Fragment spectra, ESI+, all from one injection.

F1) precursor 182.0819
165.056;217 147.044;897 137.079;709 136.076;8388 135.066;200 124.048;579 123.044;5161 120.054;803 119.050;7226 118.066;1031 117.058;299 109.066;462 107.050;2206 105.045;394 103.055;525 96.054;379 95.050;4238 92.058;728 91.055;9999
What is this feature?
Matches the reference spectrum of Tyrosine. Formula C9H11NO3, ion [M+H]+, structure NC(Cc1ccc(O)cc1)C(=O)O. Isomers are not excluded. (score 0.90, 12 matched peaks). RT = 0.3 min.
Assigned peaks: 165.056: C9H9O3+ loss of NH3 | 136.076: C8H10NO+ tyrosine immonium | 123.044: C7H7O2+ loss of C2H5NO | 119.050: C8H7O+ loss of CH5NO2 | 118.066: C8H8N+ loss of CH2O2 + H2O | 109.066: C7H9O+ (piece *Cc1ccc(O)cc1) | 107.050: C7H7O+ hydroxybenzyl | 103.055: C8H7+ loss of CH5NO3 | 95.050: C6H7O+ (piece *c1ccc(O)cc1) | 91.055: C7H7+ benzyl/tropylium

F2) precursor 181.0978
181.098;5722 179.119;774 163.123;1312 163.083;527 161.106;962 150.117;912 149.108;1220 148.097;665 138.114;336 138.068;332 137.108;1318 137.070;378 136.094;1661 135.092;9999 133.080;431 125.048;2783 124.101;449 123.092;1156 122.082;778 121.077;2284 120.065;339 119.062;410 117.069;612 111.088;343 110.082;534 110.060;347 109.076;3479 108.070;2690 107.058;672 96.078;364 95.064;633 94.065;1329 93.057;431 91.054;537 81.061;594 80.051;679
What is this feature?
Composition C9H13N2O2+; not identified further. RT = 0.5 min.
Assigned peaks: 181.098: precursor | 137.108: C8H13N2+ loss of CO2 | 135.092: C8H11N2+ loss of CH2O2 | 125.048: C6H7NO2+• | 123.092: C7H11N2+ loss of C2H2O2 | 121.077: C7H9N2+ loss of C2H4O2 | 109.076: C6H9N2+ loss of C3H4O2 | 94.065: C6H8N+ loss of C3H5NO2 | 80.051: C5H6N+

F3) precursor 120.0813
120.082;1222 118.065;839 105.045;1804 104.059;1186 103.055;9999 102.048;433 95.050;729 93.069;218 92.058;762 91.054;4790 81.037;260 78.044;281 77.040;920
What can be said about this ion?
Composition C8H10N+; not identified further. RT = 0.5 min.
Assigned peaks: 120.082: precursor | 103.055: C8H7+ loss of NH3 | 91.054: C7H7+ loss of CH3N | 77.040: C6H5+ loss of C2H5N

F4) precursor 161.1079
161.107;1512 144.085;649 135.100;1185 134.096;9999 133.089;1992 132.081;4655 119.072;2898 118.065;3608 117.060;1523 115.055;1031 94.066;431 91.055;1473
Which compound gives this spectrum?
C10H13N2+; most likely C10H12N2 as [M+H]+. No structure assigned. RT = 0.6 min.
Assigned peaks: 161.107: precursor | 134.096: C9H12N+ loss of HCN | 132.081: C9H10N+ loss of CH3N | 118.065: C8H8N+ loss of C2H5N | 115.055: C9H7+ loss of CH6N2 | 94.066: C6H8N+ loss of C4H5N | 91.055: C7H7+ loss of C3H6N2

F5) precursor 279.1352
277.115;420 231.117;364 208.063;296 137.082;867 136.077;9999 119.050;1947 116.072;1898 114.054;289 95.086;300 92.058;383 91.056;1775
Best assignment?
Level 3: C14H18N2O4 | [M+H]+ | tyrosyl-proline or isomer | NC(Cc1ccc(O)cc1)C(=O)N1CCCC1C(=O)O. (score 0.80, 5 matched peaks). RT = 0.7 min.
Assigned peaks: 136.077: C8H10NO+ | 119.050: C8H7O+ | 116.072: C5H10NO2+

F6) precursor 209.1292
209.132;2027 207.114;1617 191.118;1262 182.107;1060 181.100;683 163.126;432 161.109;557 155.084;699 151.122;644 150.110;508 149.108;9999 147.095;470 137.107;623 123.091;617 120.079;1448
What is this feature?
Composition C11H17N2O2+; not identified further. RT = 0.7 min.
Assigned peaks: 191.118: C11H15N2O+ loss of H2O | 182.107: C9H14N2O2+• | 161.109: C10H13N2+ loss of CH4O2 | 149.108: C9H13N2+ loss of C2H4O2

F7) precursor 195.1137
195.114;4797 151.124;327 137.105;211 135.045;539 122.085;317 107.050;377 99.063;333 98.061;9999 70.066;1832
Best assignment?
Composition C10H15N2O2+; not identified further. RT = 0.9 min.
Assigned peaks: 195.114: precursor | 135.045: C8H7O2+ loss of C2H8N2 | 98.061: C5H8NO+ loss of C5H7NO | 70.066: C4H8N+

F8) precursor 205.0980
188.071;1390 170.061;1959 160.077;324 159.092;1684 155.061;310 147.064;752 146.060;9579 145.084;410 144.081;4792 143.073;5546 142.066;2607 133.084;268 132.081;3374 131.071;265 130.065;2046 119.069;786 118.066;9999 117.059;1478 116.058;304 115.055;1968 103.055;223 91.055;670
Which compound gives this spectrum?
Tryptophan, C11H12N2O2, [M+H]+, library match (level 2). SMILES c1ccc2[nH]cc(CC(N)C(=O)O)c2c1. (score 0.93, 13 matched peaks). RT = 0.9 min.
Assigned peaks: 188.071: C11H10NO2+ loss of NH3 | 170.061: C11H8NO+ loss of H2O + NH3 | 159.092: C10H11N2+ tryptophan immonium | 146.060: C9H8NO+ loss of C2H5NO | 144.081: C10H10N+ loss of CH3NO2 | 143.073: C10H9N+• | 142.066: C10H8N+ loss of CH5NO2 | 132.081: C9H10N+ (piece *Cc1c[nH]c2ccccc12) | 130.065: C9H8N+ indolylmethyl (quinolinium) | 118.066: C8H8N+ (piece *c1c[nH]c2ccccc12) | 115.055: C9H7+ loss of C2H6N2O2 | 91.055: C7H7+

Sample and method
Source given for the study: food metagenome
Acquired on: maXis
Material: food and beverage
Method: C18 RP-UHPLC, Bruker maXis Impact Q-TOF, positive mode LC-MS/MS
Extract: ethanol
Data set: Global Foodomics dataset 3500
